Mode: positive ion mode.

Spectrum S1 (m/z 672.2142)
308.1127 (100, C15H18NO6+), 146.0600 (33, C9H8NO+), 164.0706 (25, C9H10NO2+), 470.1667 (18, C21H28NO11+), 290.1026 (16, C15H16NO5+), 167.0339 (16, C8H7O4+), 326.1232 (15, C15H20NO7+), 492.1501 (11, C23H26NO11+), 654.2038 (8, C29H36NO16+ loss of H2O), 672.2127 (6, precursor)
-> Tentative composition C29H38NO17+. (p = 0.67). Retention time: 4.1 min.

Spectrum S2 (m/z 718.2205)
193.0495 (100, C10H9O4+), 337.0914 (59, C16H17O8+), 127.0390 (38), 319.0810 (35, C16H15O7+), 147.0440 (26, C9H7O2+), 463.1223 (18, C22H23O11+), 109.0287 (17, C6H5O2+), 355.1029 (16, C16H19O9+), 481.1333 (16, C22H25O12+), 291.0858 (13, C15H15O6+)
-> Ion C30H40NO19+, likely [M+NH4]+ of C30H36O19; structure open. (p = 0.92). Retention time: 4.2 min.

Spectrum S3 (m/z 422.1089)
250.0709 (100, C12H12NO5+), 124.0395 (97, C6H6NO2+), 268.0815 (80, C12H14NO6+), 106.0291 (64, C6H4NO+), 109.0287 (36, C6H5O2+), 127.0391 (26), 81.0340 (17, C5H5O+), 69.0342 (9, C4H5O+), 97.0289 (7, C5H5O2+), 85.0290 (7, C4H5O2+)
-> Ion formula C19H20NO10+; adduct and structure open. (p = 1.00). Retention time: 4.2 min.

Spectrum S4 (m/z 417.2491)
237.1850 (100, C15H25O2+), 219.1743 (86, C15H23O+), 109.1015 (65, C8H13+), 201.1638 (31, C15H21+), 99.0809 (30, C6H11O+), 85.0289 (28, C4H5O2+), 255.1948 (28, C15H27O3+), 95.0859 (24, C7H11+), 127.0391 (14), 145.0493 (14)
-> Ion C21H37O8+, likely [M+H]+ of C21H36O8; structure open. (p = 0.80). Retention time: 4.2 min.

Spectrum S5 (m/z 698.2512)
181.0495 (100, C9H9O4+), 127.0392 (46), 213.0758 (38, C10H13O5+), 145.0496 (32), 193.0495 (21, C10H9O4+), 163.0598 (16, C6H11O5+), 103.0392 (15, C4H7O3+), 164.0703 (15, C9H10NO2+), 85.0289 (13, C4H5O2+), 518.1663 (11, C25H28NO11+)
-> Ion C28H44NO19+, likely [M+NH4]+ of C28H40O19; structure open. (p = 0.93). Retention time: 4.2 min.

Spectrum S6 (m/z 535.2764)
149.0962 (100, C10H13O+), 209.1536 (94, C13H21O2+), 227.1642 (48, C13H23O3+), 191.1431 (37, C13H19O+), 85.0290 (33, C4H5O2+), 129.0549 (13, C6H9O3+), 71.0498 (10, C4H7O+), 153.0910 (10, C9H13O2+), 99.0447 (7, C5H7O2+), 147.0653 (7, C6H11O4+)
-> Ion formula C25H43O12+; adduct and structure open. (p = 1.00). Retention time: 4.2 min.

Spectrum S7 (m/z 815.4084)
113.0599 (100, C6H9O2+), 97.0652 (33, C6H9O+), 311.1998 (30, C21H27O2+), 145.0493 (29), 85.0289 (27, C4H5O2+), 797.3967 (24, C40H61O16+ loss of H2O), 95.0495 (24, C6H7O+), 293.1903 (16, C21H25O+), 69.0340 (12, C4H5O+), 163.0599 (12, C6H11O5+)
-> Ion C40H63O17+, likely [M+H]+ of C40H62O17; structure open. Class: Steroids and steroid derivatives. (p = 0.85). Retention time: 4.3 min.

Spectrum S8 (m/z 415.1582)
415.1569 (100, precursor), 347.0950 (11, C12H20NaO10+ loss of C5H8), 353.1580 (7, C16H26NaO7+ loss of CH2O3), 345.0796 (5, C12H18NaO10+ loss of C5H10), 271.1141 (3, C11H20NaO6+), 355.1355 (3, C15H24NaO8+ loss of C2H4O2), 285.0940 (2, C11H18NaO7+), 109.0285 (2, C6H5O2+), 353.2628 (1), 347.0563 (1)
-> Ion C17H28NaO10+, likely [M+Na]+ of C17H28O10; structure open. (p = 0.93). Retention time: 4.4 min.
Chance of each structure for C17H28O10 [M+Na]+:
- C=CC(C)(C)OC1OC(COC(=O)CC(C)(O)CC(=O)O)C(O)C(O)C1O (in silico) (14%)
- CC(C)=CCOC1OC(COC(=O)CC(C)(O)CC(=O)O)C(O)C(O)C1O (in silico) (4%)
- not listed (82%)

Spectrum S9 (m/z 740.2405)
207.0652 (100, C11H11O4+), 193.0497 (95, C10H9O4+), 337.0916 (69, C16H17O8+), 127.0392 (57), 147.0441 (54, C9H7O2+), 319.0814 (33, C16H15O7+), 109.0287 (25, C6H5O2+), 253.0704 (22, C12H13O6+), 235.0601 (21, C12H11O5+), 463.1234 (20, C22H23O11+)
-> Ion C33H42NO18+, likely [M+NH4]+ of C33H38O18; structure open. (p = 0.95). Retention time: 4.5 min.

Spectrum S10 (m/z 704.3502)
281.1900 (100, C20H25O+), 327.1954 (44, C21H27O3+), 299.2005 (42, C20H27O2+), 283.2057 (14, C20H27O+), 309.1847 (14, C21H25O2+), 345.2061 (11, C21H29O4+), 85.0289 (9, C4H5O2+), 145.0495 (8), 163.0599 (4), 263.1796 (4)
-> Ion C33H54NO15+, likely [M+NH4]+ of C33H50O15; structure open. (p = 0.92). Retention time: 4.5 min.

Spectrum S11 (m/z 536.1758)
164.0706 (100, C9H10NO2+), 308.1129 (89, C15H18NO6+), 146.0601 (53), 181.0496 (52, C9H9O4+), 326.1235 (26, C15H20NO7+), 182.0532 (23), 290.1020 (23, C15H16NO5+), 182.0806 (12, C9H12NO3+), 127.0389 (10), 536.1772 (10, precursor)
-> Tentative composition C25H30NO12+. (p = 0.84). Retention time: 4.5 min.

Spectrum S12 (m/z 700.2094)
193.0496 (100, C10H9O4+), 337.0915 (51, C16H17O8+), 127.0392 (40), 147.0441 (40, C9H7O2+), 319.0811 (24, C16H15O7+), 109.0287 (21, C6H5O2+), 463.1225 (17, C22H23O11+), 481.1345 (15, C22H25O12+), 235.0601 (15, C12H11O5+), 185.0446 (13, C8H9O5+)
-> Ion C30H38NO18+, likely [M+NH4]+ of C30H34O18; structure open. (p = 0.98). Retention time: 4.5 min.

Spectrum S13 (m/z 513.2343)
207.1379 (100, C13H19O2+), 127.0391 (71), 145.0497 (42), 103.0393 (34, C4H7O3+), 137.0964 (28, C9H13O+), 85.0289 (23, C4H5O2+), 163.0599 (16, C6H11O5+), 189.1272 (15, C13H17O+), 97.0290 (12, C5H5O2+), 161.1324 (11, C12H17+)
-> Ion formula C25H37O11+; adduct and structure open. (p = 1.00). Retention time: 4.5 min.

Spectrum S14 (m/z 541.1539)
541.1527 (100, precursor), 329.0841 (57, C12H18NaO9+), 235.0576 (23, C10H12NaO5+), 203.0314 (10, C9H8NaO4+), 185.0421 (5, C6H10NaO5+), 267.0838 (5, C11H16NaO6+), 481.1318 (3, C20H26NaO12+ loss of C2H4O2), 479.1524 (3, C21H28NaO11+ loss of CH2O3), 311.0732 (2), 397.1100 (2)
-> Ion C22H30NaO14+, likely [M+Na]+ of C22H30O14; structure open. (p = 0.96). Retention time: 4.6 min.
Chance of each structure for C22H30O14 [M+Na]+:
- COC(=O)c1cc(OC)c(OC2OC(COC(=O)CC(C)(O)CC(=O)O)C(O)C(O)C2O)c(OC)c1 (49%)
- not listed (51%)

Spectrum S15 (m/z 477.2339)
153.1273 (100, C10H17O+), 127.0391 (86), 113.0964 (73, C7H13O+), 145.0495 (58), 85.0290 (42, C4H5O2+), 103.0394 (40, C4H7O3+), 95.0861 (40, C7H11+), 171.1377 (39, C10H19O2+), 155.1429 (20, C10H19O+), 297.2216 (18, C21H29O+)
-> Ion formula C22H37O11+; adduct and structure open. (p = 1.00). Retention time: 4.6 min.

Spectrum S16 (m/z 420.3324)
420.3320 (100, precursor), 116.1073 (87, C6H14NO+), 402.3216 (15, C22H44NO5+ loss of H2O), 60.0452 (15, C2H6NO+), 384.3106 (7, C22H42NO4+ loss of 2 H2O), 348.2775 (6), 366.3012 (6, C22H40NO3+ loss of 3 H2O), 81.0704 (6, C6H9+), 312.2519 (5), 99.0809 (4, C6H11O+)
-> Ion C22H46NO6+, likely [M+H]+ of C22H45NO6; structure open. (p = 0.93). Retention time: 4.6 min.

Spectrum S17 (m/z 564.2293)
181.0495 (100, C9H9O4+), 213.0758 (65, C10H13O5+), 211.1693 (21, C13H23O2+), 127.0391 (17), 145.0496 (12), 109.1015 (9, C8H13+), 235.1691 (8, C15H23O2+), 103.0394 (7, C4H7O3+), 217.1587 (6, C15H21O+), 85.0290 (6, C4H5O2+)
-> Level 4: C24H34O14 | [M+NH4]+. Retention time: 4.6 min.

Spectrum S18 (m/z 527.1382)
495.1107 (100, C20H24NaO13+ loss of CH4O), 527.1371 (77, precursor), 433.1103 (32, C19H22NaO10+ loss of C2H6O4), 477.1002 (22), 189.0159 (13, C8H6NaO4+), 329.0844 (10, C12H18NaO9+), 459.0897 (9), 311.0738 (5, C12H16NaO8+), 451.1211 (4)
-> Ion C21H28NaO14+, likely [M+Na]+ of C21H28O14; structure open. (p = 0.99). Retention time: 4.6 min.

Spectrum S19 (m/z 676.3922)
299.2368 (100, C21H31O+), 281.2262 (59, C21H29+), 145.0495 (29), 85.0290 (21, C4H5O2+), 255.2106 (16, C19H27+), 163.0601 (12, C6H11O5+), 127.0392 (12), 317.2469 (12, C21H33O2+), 165.1275 (5, C11H17O+), 159.1163 (4, C12H15+)
-> Ion C33H58NO13+, likely [M+NH4]+ of C33H54O13; structure open. (p = 0.97). Retention time: 4.7 min.

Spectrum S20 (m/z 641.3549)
299.2365 (100, C21H31O+), 281.2252 (67, C21H29+), 255.2108 (52, C19H27+), 85.0290 (51, C4H5O2+), 145.0494 (35), 273.2211 (17, C19H29O+), 127.0393 (13), 317.2474 (12, C21H33O2+), 185.1322 (10, C14H17+), 97.0289 (10, C5H5O2+)
-> Ion C33H53O12+, likely [M+H]+ of C33H52O12; structure open. (p = 0.93). Retention time: 4.7 min.

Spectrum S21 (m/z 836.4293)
297.2213 (100, C21H29O+), 145.0495 (60), 85.0290 (33, C4H5O2+), 163.0601 (32, C6H11O5+), 315.2319 (21, C21H31O2+), 325.1125 (21, C12H21O10+), 127.0391 (21), 279.2106 (15, C21H27+), 97.0289 (8, C5H5O2+), 203.1796 (4, C15H23+)
-> Ion C39H66NO18+, likely [M+NH4]+ of C39H62O18; structure open. (p = 0.98). Retention time: 4.7 min.

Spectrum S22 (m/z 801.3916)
145.0496 (100), 297.2213 (85, C21H29O+), 85.0290 (74, C4H5O2+), 163.0601 (42, C6H11O5+), 127.0391 (40), 279.2106 (20, C21H27+), 97.0288 (16, C5H5O2+), 253.1944 (10, C19H25+), 315.2317 (10, C21H31O2+), 325.1142 (8, C12H21O10+)
-> Ion formula C39H61O17+; adduct and structure open. Class: Steroids and steroid derivatives. (p = 0.98). Retention time: 4.7 min.

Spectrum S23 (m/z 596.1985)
193.0496 (100, C10H9O4+), 207.0654 (20, C11H11O4+), 181.0494 (12, C9H9O4+), 337.0925 (9, C16H17O8+), 127.0391 (6), 355.1012 (6, C16H19O9+), 225.0755 (6, C11H13O5+), 211.0605 (5, C10H11O5+), 97.0290 (5, C5H5O2+), 145.0490 (4)
-> Ion C27H34NO14+, likely [M+NH4]+ of C27H30O14; structure open. (p = 0.95). Retention time: 4.7 min.

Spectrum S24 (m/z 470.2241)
127.0391 (100), 145.0495 (88), 103.0393 (55, C4H7O3+), 163.0600 (51, C6H11O5+), 85.0289 (45, C4H5O2+), 97.0288 (17, C5H5O2+), 271.0809 (13), 109.0288 (11, C6H5O2+), 289.0921 (8), 187.0598 (8, C8H11O5+)
-> Ion C19H36NO12+, likely [M+NH4]+ of C19H32O12; structure open. (p = 0.99). Retention time: 4.8 min.

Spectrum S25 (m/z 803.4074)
145.0495 (100), 85.0290 (86, C4H5O2+), 299.2370 (80, C21H31O+), 281.2260 (53, C21H29+), 163.0603 (43, C6H11O5+), 127.0390 (34), 97.0289 (18, C5H5O2+), 443.2802 (16, C27H39O5+), 461.2902 (15, C27H41O6+), 479.3002 (13, C27H43O7+)
-> Ion C39H63O17+, likely [M+H]+ of C39H62O17; structure open. (p = 0.94). Retention time: 4.8 min.

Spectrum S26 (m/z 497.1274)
465.1002 (100, C19H22NaO12+ loss of CH4O), 497.1263 (98, precursor), 403.0997 (35, C18H20NaO9+ loss of C2H6O4), 447.0896 (23), 429.0793 (11), 335.1234 (7), 329.0839 (6, C12H18NaO9+), 181.0495 (4), 421.1108 (3), 311.0738 (3)
-> Ion C20H26NaO13+, likely [M+Na]+ of C20H26O13; structure open. This ion alone may not settle the call. (p = 0.92). Retention time: 4.8 min.

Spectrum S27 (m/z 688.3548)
281.1898 (100, C20H25O+), 299.2003 (87, C20H27O2+), 327.1952 (48, C21H27O3+), 345.2058 (21, C21H29O4+), 283.2054 (20, C20H27O+), 85.0289 (19, C4H5O2+), 129.0547 (15, C6H9O3+), 309.1843 (13, C21H25O2+), 301.2156 (8, C20H29O2+), 147.0651 (7, C6H11O4+)
-> Ion C33H54NO14+, likely [M+NH4]+ of C33H50O14; structure open. (p = 0.99). Retention time: 4.8 min.

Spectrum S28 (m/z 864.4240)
113.0600 (100, C6H9O2+), 97.0652 (36, C6H9O+), 95.0495 (29, C6H7O+), 145.0495 (22), 275.1126 (15, C12H19O7+), 85.0289 (13, C4H5O2+), 343.1896 (12, C21H27O4+), 163.0603 (10, C6H11O5+), 69.0342 (9, C4H5O+), 257.1019 (9, C12H17O6+)
-> Ion C40H66NO19+, likely [M+NH4]+ of C40H62O19; structure open. (p = 0.99). Retention time: 4.8 min.

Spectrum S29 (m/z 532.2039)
202.1073 (100, C9H16NO4+), 328.1385 (36, C15H22NO7+), 184.0968 (33, C9H14NO3+), 220.1178 (18, C9H18NO5+), 262.1282 (18, C11H20NO6+), 90.0555 (17, C3H8NO2+), 211.0965 (11, C11H15O4+), 116.0343 (11, C4H6NO3+), 109.0288 (10, C6H5O2+), 364.1592 (9, C15H26NO9+)
-> Ion C23H34NO13+, likely [M+H]+ of C23H33NO13; structure open. Class: Tannins. (p = 0.97). Retention time: 4.8 min.
Chance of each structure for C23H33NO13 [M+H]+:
- COc1cc(C(=O)O)ccc1OC1OC(COC(=O)CCNC(=O)C(O)C(C)(C)CO)C(O)C(O)C1O (in silico) (18%)
- not listed (82%)

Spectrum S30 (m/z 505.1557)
167.0338 (100, C8H7O4+), 127.0390 (83), 199.0602 (57, C9H11O5+), 145.0495 (51), 103.0392 (47, C4H7O3+), 85.0289 (42, C4H5O2+), 209.0443 (22, C10H9O5+), 163.0600 (21, C6H11O5+), 97.0285 (18, C5H5O2+), 85.0652 (14, C5H9O+)
-> Ion formula C21H29O14+; adduct and structure open. (p = 0.98). Retention time: 4.8 min.

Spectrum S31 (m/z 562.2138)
202.1073 (100, C9H16NO4+), 328.1388 (38, C15H22NO7+), 184.0968 (29, C9H14NO3+), 262.1285 (20, C11H20NO6+), 220.1175 (18, C9H18NO5+), 90.0555 (14), 211.0964 (12, C11H15O4+), 116.0343 (9), 109.0288 (9, C6H5O2+), 230.1023 (9, C10H16NO5+)
-> Formula only (level 4): ion C24H36NO14+; adduct uncertain. Retention time: 4.8 min.

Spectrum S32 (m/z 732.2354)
193.0494 (100, C10H9O4+), 337.0915 (62, C16H17O8+), 127.0391 (44), 319.0810 (37, C16H15O7+), 147.0439 (30, C9H7O2+), 109.0287 (19, C6H5O2+), 167.0338 (18, C8H7O4+), 463.1233 (17, C22H23O11+), 199.0600 (17, C9H11O5+), 355.1018 (16, C16H19O9+)
-> Ion C31H42NO19+, likely [M+NH4]+ of C31H38O19; structure open. (p = 0.98). Retention time: 4.8 min.

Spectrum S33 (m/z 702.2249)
193.0495 (100, C10H9O4+), 337.0916 (67, C16H17O8+), 319.0815 (41, C16H15O7+), 127.0391 (40), 147.0441 (26, C9H7O2+), 109.0287 (24, C6H5O2+), 481.1352 (21, C22H25O12+), 355.1026 (17, C16H19O9+), 463.1222 (15, C22H23O11+), 291.0847 (15)
-> Ion C30H40NO18+, likely [M+NH4]+ of C30H36O18; structure open. (p = 0.70). Retention time: 4.8 min.
Chance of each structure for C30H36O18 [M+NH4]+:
- COc1cc(C2Oc3cc(O)cc(OC4OC(COC(C)=O)C(O)C(O)C4O)c3C=C2OC2OC(CO)C(O)C(O)C2O)cc(O)c1O (14%)
- not listed (86%)

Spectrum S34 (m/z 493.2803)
313.2159 (100, C21H29O2+), 295.2055 (51, C21H27O+), 233.1534 (27, C15H21O2+), 331.2265 (25, C21H31O3+), 201.1636 (20, C15H21+), 81.0704 (15, C6H9+), 187.1480 (13, C14H19+), 85.0289 (12, C4H5O2+), 173.1325 (11, C13H17+), 267.2105 (10, C20H27+)
-> Ion formula C27H41O8+; adduct and structure open. (p = 0.97). Retention time: 4.9 min.

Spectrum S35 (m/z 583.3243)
520.2918 (100, C29H38N5O4+ loss of CH5NO2), 537.3188 (28, C29H41N6O4+ loss of CH2O2), 492.2966 (21, C28H38N5O3+ loss of C2H5NO3), 538.3029 (17, C29H40N5O5+ loss of CH3NO), 271.1439 (16, C16H19N2O2+), 373.1859 (14, C19H25N4O4+), 555.3281 (11, C29H43N6O5+ loss of CO), 183.1495 (11, C10H19N2O+), 70.0658 (8, C4H8N+), 310.1550 (8, C18H20N3O2+)
-> Ion C30H43N6O6+, likely [M+H]+ of C30H42N6O6; structure open. Class: Carboxylic acids and derivatives. (p = 0.94). Retention time: 4.9 min.

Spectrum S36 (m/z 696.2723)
127.0391 (100), 145.0495 (45), 271.0809 (32, C12H15O7+), 187.0600 (26, C8H11O5+), 109.0287 (23, C6H5O2+), 85.0290 (20, C4H5O2+), 103.0393 (20, C4H7O3+), 415.1229 (19, C18H23O11+), 253.0700 (12, C12H13O6+), 289.0918 (11, C12H17O8+)
-> Ion C29H46NO18+, likely [M+NH4]+ of C29H42O18; structure open. (p = 0.96). Retention time: 4.9 min.

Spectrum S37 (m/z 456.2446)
133.0496 (100, C5H9O4+), 73.0291 (98, C3H5O2+), 145.0495 (95), 85.0289 (90, C4H5O2+), 97.0288 (70, C5H5O2+), 115.0391 (68, C5H7O3+), 127.0391 (49), 163.0605 (25, C6H11O5+), 127.1121 (25, C8H15O+), 241.0707 (17, C11H13O6+)
-> Ion C19H38NO11+, likely [M+NH4]+ of C19H34O11; structure open. (p = 0.99). Retention time: 5.0 min.
Chance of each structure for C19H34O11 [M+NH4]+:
- CCCCCCCC(=O)OC1OC(COC2OCC(O)C(O)C2O)C(O)C(O)C1O (in silico) (21%)
- not listed (79%)

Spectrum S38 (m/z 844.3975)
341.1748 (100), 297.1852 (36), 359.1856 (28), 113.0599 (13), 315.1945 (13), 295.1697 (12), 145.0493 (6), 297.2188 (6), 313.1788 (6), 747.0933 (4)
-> No annotation. Retention time: 5.0 min.

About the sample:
Organism: Huernia zebrina
MS platform: Orbitrap Fusion
Setting: botanical garden, adult live plants
Material: leaf
Project: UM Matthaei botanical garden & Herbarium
